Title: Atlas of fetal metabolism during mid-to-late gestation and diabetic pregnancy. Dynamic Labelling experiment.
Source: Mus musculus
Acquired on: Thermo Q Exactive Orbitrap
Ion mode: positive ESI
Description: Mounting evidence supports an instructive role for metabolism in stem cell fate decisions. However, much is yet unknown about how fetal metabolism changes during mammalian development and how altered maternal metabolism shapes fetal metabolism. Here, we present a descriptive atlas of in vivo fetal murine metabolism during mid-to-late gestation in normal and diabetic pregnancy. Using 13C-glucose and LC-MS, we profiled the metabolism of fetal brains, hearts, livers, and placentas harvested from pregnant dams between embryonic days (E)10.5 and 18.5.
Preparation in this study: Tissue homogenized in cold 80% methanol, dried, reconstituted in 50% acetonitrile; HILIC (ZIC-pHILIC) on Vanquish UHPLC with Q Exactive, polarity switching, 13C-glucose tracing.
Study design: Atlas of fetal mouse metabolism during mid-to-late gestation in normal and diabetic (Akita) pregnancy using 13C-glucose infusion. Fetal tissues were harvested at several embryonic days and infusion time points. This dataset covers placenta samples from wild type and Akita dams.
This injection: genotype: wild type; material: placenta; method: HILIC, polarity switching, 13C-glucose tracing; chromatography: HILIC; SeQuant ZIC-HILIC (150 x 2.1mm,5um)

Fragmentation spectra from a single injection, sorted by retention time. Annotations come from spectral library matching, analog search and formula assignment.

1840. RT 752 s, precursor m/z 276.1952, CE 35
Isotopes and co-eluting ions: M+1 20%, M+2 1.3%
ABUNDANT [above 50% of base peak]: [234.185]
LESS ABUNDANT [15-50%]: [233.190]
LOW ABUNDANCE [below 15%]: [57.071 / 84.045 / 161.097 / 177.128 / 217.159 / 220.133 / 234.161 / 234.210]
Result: Ion formula C17H26NO2+; adduct and structure open.
Peaks: 57.071 C4H9+ | 84.045 C4H6NO+ (C13H20O lost) | 177.128 C12H17O+ (C5H9NO lost) | 233.190 C16H25O+ (HNCO lost) | 234.185 C15H24NO+ (C2H2O lost)

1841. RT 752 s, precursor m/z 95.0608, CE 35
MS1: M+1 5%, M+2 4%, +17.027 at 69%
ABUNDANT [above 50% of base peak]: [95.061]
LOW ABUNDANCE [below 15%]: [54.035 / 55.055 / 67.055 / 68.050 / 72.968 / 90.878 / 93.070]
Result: Ion C5H7N2+, likely [M+H]+ of C5H6N2; structure open.
Chance of each structure for C5H6N2 [M+H]+: 2-methylpyrazine, Cc1cnccn1: 0.37 | not listed: 0.63
Peaks: 54.035 C3H4N+ (C2H3N lost) | 55.055 C4H7+ (CN2 lost) | 68.050 C4H6N+ (HCN lost) | 95.061 precursor

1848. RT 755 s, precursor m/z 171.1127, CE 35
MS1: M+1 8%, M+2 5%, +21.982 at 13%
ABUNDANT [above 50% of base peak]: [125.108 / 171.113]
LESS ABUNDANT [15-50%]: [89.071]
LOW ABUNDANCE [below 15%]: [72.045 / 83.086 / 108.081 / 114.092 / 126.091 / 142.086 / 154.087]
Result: Ion formula C8H15N2O2+; adduct and structure open.
Peaks: 72.045 C3H6NO+ (C5H9NO lost) | 83.086 C6H11+ (C2H4N2O2 lost) | 89.071 C3H9N2O+ (C5H6O lost) | 114.092 C6H12NO+ (C2H3NO lost) | 125.108 C7H13N2+ (CH2O2 lost) | 126.091 C7H12NO+ (CH3NO lost) | 142.086 C7H12NO2+ (CH3N lost) | 154.087 C8H12NO2+ (NH3 lost) | 171.113 precursor

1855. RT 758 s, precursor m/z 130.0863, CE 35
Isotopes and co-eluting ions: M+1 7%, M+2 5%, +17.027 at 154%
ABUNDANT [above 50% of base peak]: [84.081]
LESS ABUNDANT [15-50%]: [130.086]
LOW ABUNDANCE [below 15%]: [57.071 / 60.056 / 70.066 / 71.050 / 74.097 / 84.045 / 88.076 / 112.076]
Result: Ion C6H12NO2+, likely [M+H]+ of C6H11NO2; structure open.
Chance of each structure for C6H11NO2 [M+H]+: Pipecolic acid, O=C(O)C1CCCCN1: 0.31 | not listed: 0.69
Peaks: 84.045 C4H6NO+ (C2H6O lost) | 84.081 C5H10N+ (CH2O2 lost) | 130.086 precursor

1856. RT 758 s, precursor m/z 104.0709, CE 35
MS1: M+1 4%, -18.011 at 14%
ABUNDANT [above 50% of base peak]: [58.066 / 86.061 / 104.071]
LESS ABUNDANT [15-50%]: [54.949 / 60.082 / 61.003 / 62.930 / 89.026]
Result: Ion C4H10NO2+, likely [M+H]+ of C4H9NO2; structure open.
Chance of each structure for C4H9NO2 [M+H]+: 3-aminoisobutanoic acid, CC(CN)C(=O)O: 0.23 | not listed: 0.77
Peaks: 58.066 C3H8N+ (CH2O2 lost) | 60.082 C3H10N+ (CO2 lost) | 86.061 C4H8NO+ (H2O lost) | 104.071 precursor

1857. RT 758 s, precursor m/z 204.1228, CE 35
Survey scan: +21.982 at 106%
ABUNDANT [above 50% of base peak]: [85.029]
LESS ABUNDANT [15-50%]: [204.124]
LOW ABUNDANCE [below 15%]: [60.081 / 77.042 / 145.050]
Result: Ion formula C9H18NO4+; adduct and structure open. Class: Carboxylic acids and derivatives.
Peaks: 60.081 C3H10N+ (C6H8O4 lost) | 85.029 C4H5O2+ (C5H13NO2 lost) | 145.050 C6H9O4+ (C3H9N lost) | 204.124 precursor

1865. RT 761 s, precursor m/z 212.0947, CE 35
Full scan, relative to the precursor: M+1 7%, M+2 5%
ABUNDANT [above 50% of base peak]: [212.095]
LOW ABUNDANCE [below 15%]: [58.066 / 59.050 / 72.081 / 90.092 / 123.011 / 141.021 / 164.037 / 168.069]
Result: Ion formula C7H18NO4S+; adduct and structure open. Class: Organic sulfonic acids and derivatives.
Peaks: 58.066 C3H8N+ (C4H10O4S lost) | 59.050 C3H7O+ (C4H11NO3S lost) | 72.081 C4H10N+ (C3H8O4S lost) | 90.092 C4H12NO+ (C3H6O3S lost) | 123.011 C3H7O3S+ (C4H11NO lost) | 141.021 C3H9O4S+ (C4H9N lost) | 164.037 C5H10NO3S+ (C2H8O lost) | 168.069 C5H14NO3S+ (C2H4O lost) | 212.095 precursor

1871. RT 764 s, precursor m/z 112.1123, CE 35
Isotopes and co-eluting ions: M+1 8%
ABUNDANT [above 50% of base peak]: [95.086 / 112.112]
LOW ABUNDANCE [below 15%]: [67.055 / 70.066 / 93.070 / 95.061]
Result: Ion formula C7H14N+; adduct and structure open.
Peaks: 67.055 C5H7+ (C2H7N lost) | 95.086 C7H11+ (NH3 lost) | 112.112 precursor

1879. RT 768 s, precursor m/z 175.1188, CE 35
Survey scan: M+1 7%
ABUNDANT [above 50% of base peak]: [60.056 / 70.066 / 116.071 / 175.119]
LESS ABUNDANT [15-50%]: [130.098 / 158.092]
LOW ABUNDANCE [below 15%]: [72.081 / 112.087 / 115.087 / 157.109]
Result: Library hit: Arginine; C6H14N4O2; [M+H]+; NC(N)=NCCCC(N)C(=O)O. Isomers are not excluded.
Peaks: 70.066 C4H8N+ (C2H7N3O2 lost) | 72.081 C4H10N+ (C2H5N3O2 lost) | 112.087 C5H10N3+ (CH5NO2 lost) | 115.087 C5H11N2O+ (CH4N2O lost) | 116.071 C5H10NO2+ from *CCCC(N)C(=O)O | 130.098 C5H12N3O+ (CH3NO lost) | 157.109 C6H13N4O+ (H2O lost) | 158.092 C6H12N3O2+ (NH3 lost) | 175.119 precursor

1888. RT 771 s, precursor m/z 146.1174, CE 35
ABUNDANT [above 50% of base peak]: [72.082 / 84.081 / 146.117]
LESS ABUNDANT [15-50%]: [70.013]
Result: Ion formula C7H16NO2+; adduct and structure open.
Peaks: 72.082 C4H10N+ (C3H6O2 lost) | 84.081 C5H10N+ (C2H6O2 lost) | 146.117 precursor

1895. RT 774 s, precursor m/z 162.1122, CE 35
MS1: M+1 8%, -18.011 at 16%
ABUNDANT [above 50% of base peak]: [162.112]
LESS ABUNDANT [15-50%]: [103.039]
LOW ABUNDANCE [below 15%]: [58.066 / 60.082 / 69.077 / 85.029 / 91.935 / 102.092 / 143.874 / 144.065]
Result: Ion formula C7H16NO3+; adduct and structure open.
Peaks: 60.082 C3H10N+ (C4H6O3 lost) | 85.029 C4H5O2+ (C3H11NO lost) | 102.092 C5H12NO+ (C2H4O2 lost) | 103.039 C4H7O3+ (C3H9N lost) | 162.112 precursor

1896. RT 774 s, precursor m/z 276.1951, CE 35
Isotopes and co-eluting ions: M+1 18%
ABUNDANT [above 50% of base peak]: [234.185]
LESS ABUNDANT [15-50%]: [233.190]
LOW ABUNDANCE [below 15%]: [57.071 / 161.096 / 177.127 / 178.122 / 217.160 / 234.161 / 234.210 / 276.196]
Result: Ion formula C17H26NO2+; adduct and structure open.
Peaks: 57.071 C4H9+ | 161.096 C11H13O+ (C6H13NO lost) | 177.127 C12H17O+ (C5H9NO lost) | 233.190 C16H25O+ (HNCO lost) | 234.185 C15H24NO+ (C2H2O lost) | 276.196 precursor

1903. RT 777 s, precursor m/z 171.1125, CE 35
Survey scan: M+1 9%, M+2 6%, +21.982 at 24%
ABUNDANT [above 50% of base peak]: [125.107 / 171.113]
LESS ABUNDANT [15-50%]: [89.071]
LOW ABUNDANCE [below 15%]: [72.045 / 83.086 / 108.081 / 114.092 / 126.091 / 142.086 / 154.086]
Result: Ion formula C8H15N2O2+; adduct and structure open.
Peaks: 72.045 C3H6NO+ (C5H9NO lost) | 83.086 C6H11+ (C2H4N2O2 lost) | 89.071 C3H9N2O+ (C5H6O lost) | 114.092 C6H12NO+ (C2H3NO lost) | 125.107 C7H13N2+ (CH2O2 lost) | 126.091 C7H12NO+ (CH3NO lost) | 142.086 C7H12NO2+ (CH3N lost) | 154.086 C8H12NO2+ (NH3 lost) | 171.113 precursor

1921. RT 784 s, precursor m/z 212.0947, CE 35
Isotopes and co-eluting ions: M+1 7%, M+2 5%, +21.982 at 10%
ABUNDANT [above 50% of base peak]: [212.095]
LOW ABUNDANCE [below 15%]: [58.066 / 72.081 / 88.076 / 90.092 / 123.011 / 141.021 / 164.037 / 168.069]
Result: Ion formula C7H18NO4S+; adduct and structure open. Class: Organic sulfonic acids and derivatives.
Peaks: 58.066 C3H8N+ (C4H10O4S lost) | 72.081 C4H10N+ (C3H8O4S lost) | 88.076 C4H10NO+ (C3H8O3S lost) | 90.092 C4H12NO+ (C3H6O3S lost) | 123.011 C3H7O3S+ (C4H11NO lost) | 141.021 C3H9O4S+ (C4H9N lost) | 164.037 C5H10NO3S+ (C2H8O lost) | 168.069 C5H14NO3S+ (C2H4O lost) | 212.095 precursor

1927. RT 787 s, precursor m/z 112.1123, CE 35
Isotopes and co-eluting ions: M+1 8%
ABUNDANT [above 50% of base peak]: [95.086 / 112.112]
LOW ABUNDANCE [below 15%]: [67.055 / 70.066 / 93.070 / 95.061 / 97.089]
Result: Ion formula C7H14N+; adduct and structure open.
Peaks: 67.055 C5H7+ (C2H7N lost) | 95.086 C7H11+ (NH3 lost) | 112.112 precursor

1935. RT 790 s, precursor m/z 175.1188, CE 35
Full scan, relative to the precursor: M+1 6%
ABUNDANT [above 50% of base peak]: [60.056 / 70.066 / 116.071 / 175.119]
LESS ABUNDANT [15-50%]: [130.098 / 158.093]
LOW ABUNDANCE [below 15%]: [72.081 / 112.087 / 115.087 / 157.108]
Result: Arginine, C6H14N4O2, [M+H]+, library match (level 2). SMILES N(CCCC(N)C(=O)O)=C(N)N.
Peaks: 70.066 C4H8N+ (C2H7N3O2 lost) | 72.081 C4H10N+ (C2H5N3O2 lost) | 112.087 C5H10N3+ (CH5NO2 lost) | 115.087 C5H11N2O+ (CH4N2O lost) | 116.071 C5H10NO2+ from *CCCC(N)C(=O)O | 130.098 C5H12N3O+ (CH3NO lost) | 157.108 C6H13N4O+ (H2O lost) | 158.093 C6H12N3O2+ (NH3 lost) | 175.119 precursor

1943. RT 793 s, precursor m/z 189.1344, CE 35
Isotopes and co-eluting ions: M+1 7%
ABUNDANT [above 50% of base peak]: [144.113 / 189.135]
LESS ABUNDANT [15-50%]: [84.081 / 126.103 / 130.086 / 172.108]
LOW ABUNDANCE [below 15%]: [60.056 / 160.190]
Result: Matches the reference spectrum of Homoarginine. Formula C7H16N4O2, ion [M+H]+, structure N=C(N)NCCCCC(N)C(=O)O.
Peaks: 84.081 C5H10N+ (C2H7N3O2 lost) | 126.103 C6H12N3+ (CH5NO2 lost) | 130.086 C6H12NO2+ from *CCCCC(N)C(=O)O | 144.113 C6H14N3O+ (CH3NO lost) | 172.108 C7H14N3O2+ (NH3 lost) | 189.135 precursor

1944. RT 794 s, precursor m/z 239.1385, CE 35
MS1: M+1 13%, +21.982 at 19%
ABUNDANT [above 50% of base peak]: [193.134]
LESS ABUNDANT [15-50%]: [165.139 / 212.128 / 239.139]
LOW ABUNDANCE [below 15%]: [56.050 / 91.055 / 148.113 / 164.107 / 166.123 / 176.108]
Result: Ion formula C12H19N2O3+; adduct and structure open. Class: Carboxylic acids and derivatives.
Chance of each structure for C12H18N2O3 [M+H]+: O=C(O)C1C2CNCC(C2)C2CCCC(=O)N21: 0.04 | 2-amino-6-(2-formyl-5-methylpyrrol-1-yl)hexanoic acid, Cc1ccc(C=O)n1CCCCC(N)C(=O)O (in silico): 0.04 | O=C(O)C1CC2(CN1)CC1(CCCC1)NC2=O: 0.03 | not listed: 0.89
Peaks: 56.050 C3H6N+ (C9H13NO3 lost) | 91.055 C7H7+ (C5H12N2O3 lost) | 148.113 C10H14N+ (C2H5NO3 lost) | 164.107 C10H14NO+ (C2H5NO2 lost) | 165.139 C10H17N2+ (C2H2O3 lost) | 166.123 C10H16NO+ (C2H3NO2 lost) | 176.108 C11H14NO+ (CH5NO2 lost) | 193.134 C11H17N2O+ (CH2O2 lost) | 212.128 C11H18NO3+ (HCN lost) | 239.139 precursor

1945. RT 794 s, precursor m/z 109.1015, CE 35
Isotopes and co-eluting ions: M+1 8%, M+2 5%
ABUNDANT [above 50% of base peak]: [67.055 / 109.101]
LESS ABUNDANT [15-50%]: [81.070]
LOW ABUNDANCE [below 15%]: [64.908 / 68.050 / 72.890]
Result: Ion formula C8H13+; adduct and structure open.
Peaks: 67.055 C5H7+ (C3H6 lost) | 81.070 C6H9+ (C2H4 lost) | 109.101 precursor

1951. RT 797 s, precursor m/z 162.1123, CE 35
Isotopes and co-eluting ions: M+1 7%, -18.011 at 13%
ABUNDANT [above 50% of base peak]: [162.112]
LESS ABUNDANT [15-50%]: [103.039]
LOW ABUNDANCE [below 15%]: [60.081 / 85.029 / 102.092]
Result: Ion formula C7H16NO3+; adduct and structure open.
Peaks: 60.081 C3H10N+ (C4H6O3 lost) | 85.029 C4H5O2+ (C3H11NO lost) | 102.092 C5H12NO+ (C2H4O2 lost) | 103.039 C4H7O3+ (C3H9N lost) | 162.112 precursor

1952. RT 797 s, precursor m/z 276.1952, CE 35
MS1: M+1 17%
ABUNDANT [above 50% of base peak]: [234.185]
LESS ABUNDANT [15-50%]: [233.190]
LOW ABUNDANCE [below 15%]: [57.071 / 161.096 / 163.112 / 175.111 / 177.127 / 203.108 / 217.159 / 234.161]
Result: Ion formula C17H26NO2+; adduct and structure open.
Peaks: 57.071 C4H9+ | 161.096 C11H13O+ (C6H13NO lost) | 177.127 C12H17O+ (C5H9NO lost) | 233.190 C16H25O+ (HNCO lost) | 234.185 C15H24NO+ (C2H2O lost)

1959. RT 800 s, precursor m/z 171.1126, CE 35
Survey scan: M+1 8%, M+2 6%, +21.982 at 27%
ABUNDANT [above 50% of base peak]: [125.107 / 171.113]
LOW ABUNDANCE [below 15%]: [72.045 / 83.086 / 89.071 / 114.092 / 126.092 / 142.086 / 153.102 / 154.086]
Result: Ion formula C8H15N2O2+; adduct and structure open.
Peaks: 72.045 C3H6NO+ (C5H9NO lost) | 83.086 C6H11+ (C2H4N2O2 lost) | 89.071 C3H9N2O+ (C5H6O lost) | 114.092 C6H12NO+ (C2H3NO lost) | 125.107 C7H13N2+ (CH2O2 lost) | 126.092 C7H12NO+ (CH3NO lost) | 142.086 C7H12NO2+ (CH3N lost) | 154.086 C8H12NO2+ (NH3 lost) | 171.113 precursor

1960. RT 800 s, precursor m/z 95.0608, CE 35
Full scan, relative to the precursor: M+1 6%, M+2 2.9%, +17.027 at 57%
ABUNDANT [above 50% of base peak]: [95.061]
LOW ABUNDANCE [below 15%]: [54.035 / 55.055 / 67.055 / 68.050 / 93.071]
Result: Ion C5H7N2+, likely [M+H]+ of C5H6N2; structure open.
Chance of each structure for C5H6N2 [M+H]+: 2-methylpyrazine, Cc1cnccn1: 0.37 | not listed: 0.63
Peaks: 54.035 C3H4N+ (C2H3N lost) | 55.055 C4H7+ (CN2 lost) | 68.050 C4H6N+ (HCN lost) | 95.061 precursor

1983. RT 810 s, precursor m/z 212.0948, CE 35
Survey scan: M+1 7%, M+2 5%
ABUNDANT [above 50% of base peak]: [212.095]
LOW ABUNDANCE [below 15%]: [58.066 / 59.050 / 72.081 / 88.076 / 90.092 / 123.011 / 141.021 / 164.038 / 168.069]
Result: Ion formula C7H18NO4S+; adduct and structure open.
Peaks: 58.066 C3H8N+ (C4H10O4S lost) | 59.050 C3H7O+ (C4H11NO3S lost) | 72.081 C4H10N+ (C3H8O4S lost) | 88.076 C4H10NO+ (C3H8O3S lost) | 90.092 C4H12NO+ (C3H6O3S lost) | 123.011 C3H7O3S+ (C4H11NO lost) | 141.021 C3H9O4S+ (C4H9N lost) | 164.038 C5H10NO3S+ (C2H8O lost) | 168.069 C5H14NO3S+ (C2H4O lost) | 212.095 precursor

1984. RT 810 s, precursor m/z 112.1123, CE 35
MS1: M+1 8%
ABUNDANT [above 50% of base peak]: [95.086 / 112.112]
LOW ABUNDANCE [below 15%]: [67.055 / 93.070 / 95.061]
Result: Ion formula C7H14N+; adduct and structure open.
Peaks: 67.055 C5H7+ (C2H7N lost) | 95.086 C7H11+ (NH3 lost) | 112.112 precursor

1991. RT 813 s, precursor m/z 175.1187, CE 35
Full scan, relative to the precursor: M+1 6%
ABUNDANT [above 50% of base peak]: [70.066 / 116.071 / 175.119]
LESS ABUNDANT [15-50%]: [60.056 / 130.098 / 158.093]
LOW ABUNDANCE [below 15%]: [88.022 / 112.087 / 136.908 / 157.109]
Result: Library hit: Arginine; C6H14N4O2; [M+H]+; O=C(O)C(N)CCCN=C(N)N.
Peaks: 70.066 C4H8N+ (C2H7N3O2 lost) | 112.087 C5H10N3+ (CH5NO2 lost) | 116.071 C5H10NO2+ from *CCCC(N)C(=O)O | 130.098 C5H12N3O+ (CH3NO lost) | 157.109 C6H13N4O+ (H2O lost) | 158.093 C6H12N3O2+ (NH3 lost) | 175.119 precursor

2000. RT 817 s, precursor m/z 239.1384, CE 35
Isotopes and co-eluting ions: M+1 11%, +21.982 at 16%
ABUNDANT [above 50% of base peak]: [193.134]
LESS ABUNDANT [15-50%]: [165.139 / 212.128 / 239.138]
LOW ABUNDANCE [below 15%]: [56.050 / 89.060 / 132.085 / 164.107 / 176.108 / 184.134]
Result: Ion formula C12H19N2O3+; adduct and structure open.
Chance of each structure for C12H18N2O3 [M+H]+: O=C(O)C1C2CNCC(C2)C2CCCC(=O)N21: 0.04 | 2-amino-6-(2-formyl-5-methylpyrrol-1-yl)hexanoic acid, Cc1ccc(C=O)n1CCCCC(N)C(=O)O (in silico): 0.04 | O=C(O)C1CC2(CN1)CC1(CCCC1)NC2=O: 0.03 | not listed: 0.89
Peaks: 56.050 C3H6N+ (C9H13NO3 lost) | 165.139 C10H17N2+ (C2H2O3 lost) | 176.108 C11H14NO+ (CH5NO2 lost) | 184.134 C10H18NO2+ (C2HNO lost) | 193.134 C11H17N2O+ (CH2O2 lost) | 212.128 C11H18NO3+ (HCN lost) | 239.138 precursor

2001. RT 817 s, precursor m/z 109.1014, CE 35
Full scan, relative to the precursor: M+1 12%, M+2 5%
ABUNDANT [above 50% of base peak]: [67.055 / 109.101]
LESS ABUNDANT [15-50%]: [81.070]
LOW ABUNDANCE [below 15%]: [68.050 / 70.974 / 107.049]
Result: Ion formula C8H13+; adduct and structure open.
Peaks: 67.055 C5H7+ (C3H6 lost) | 81.070 C6H9+ (C2H4 lost) | 109.101 precursor

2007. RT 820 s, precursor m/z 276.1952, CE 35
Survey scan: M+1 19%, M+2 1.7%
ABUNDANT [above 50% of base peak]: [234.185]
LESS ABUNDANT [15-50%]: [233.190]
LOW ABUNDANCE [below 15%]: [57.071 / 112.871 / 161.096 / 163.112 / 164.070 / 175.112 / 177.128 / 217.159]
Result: Ion formula C17H26NO2+; adduct and structure open.
Chance of each structure for C17H25NO2 [M+H]+: CC(C)(C)c1cc(C2CC(=O)N2)cc(C(C)(C)C)c1O (in silico): 0.10 | 3-(3,5-ditert-butyl-2-hydroxyphenyl)prop-2-enamide, CC(C)(C)c1cc(C=CC(N)=O)c(O)c(C(C)(C)C)c1: 0.03 | not listed: 0.87
Peaks: 57.071 C4H9+ | 161.096 C11H13O+ (C6H13NO lost) | 177.128 C12H17O+ (C5H9NO lost) | 217.159 C15H21O+ (C2H5NO lost) | 233.190 C16H25O+ (HNCO lost) | 234.185 C15H24NO+ (C2H2O lost)

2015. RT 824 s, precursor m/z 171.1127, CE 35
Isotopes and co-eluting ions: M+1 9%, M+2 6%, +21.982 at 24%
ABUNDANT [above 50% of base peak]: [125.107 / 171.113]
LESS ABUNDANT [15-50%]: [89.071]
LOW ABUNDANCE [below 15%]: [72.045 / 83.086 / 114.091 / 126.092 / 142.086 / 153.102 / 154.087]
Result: Ion formula C8H15N2O2+; adduct and structure open.
Peaks: 72.045 C3H6NO+ (C5H9NO lost) | 83.086 C6H11+ (C2H4N2O2 lost) | 89.071 C3H9N2O+ (C5H6O lost) | 114.091 C6H12NO+ (C2H3NO lost) | 125.107 C7H13N2+ (CH2O2 lost) | 126.092 C7H12NO+ (CH3NO lost) | 142.086 C7H12NO2+ (CH3N lost) | 153.102 C8H13N2O+ (H2O lost) | 154.087 C8H12NO2+ (NH3 lost) | 171.113 precursor
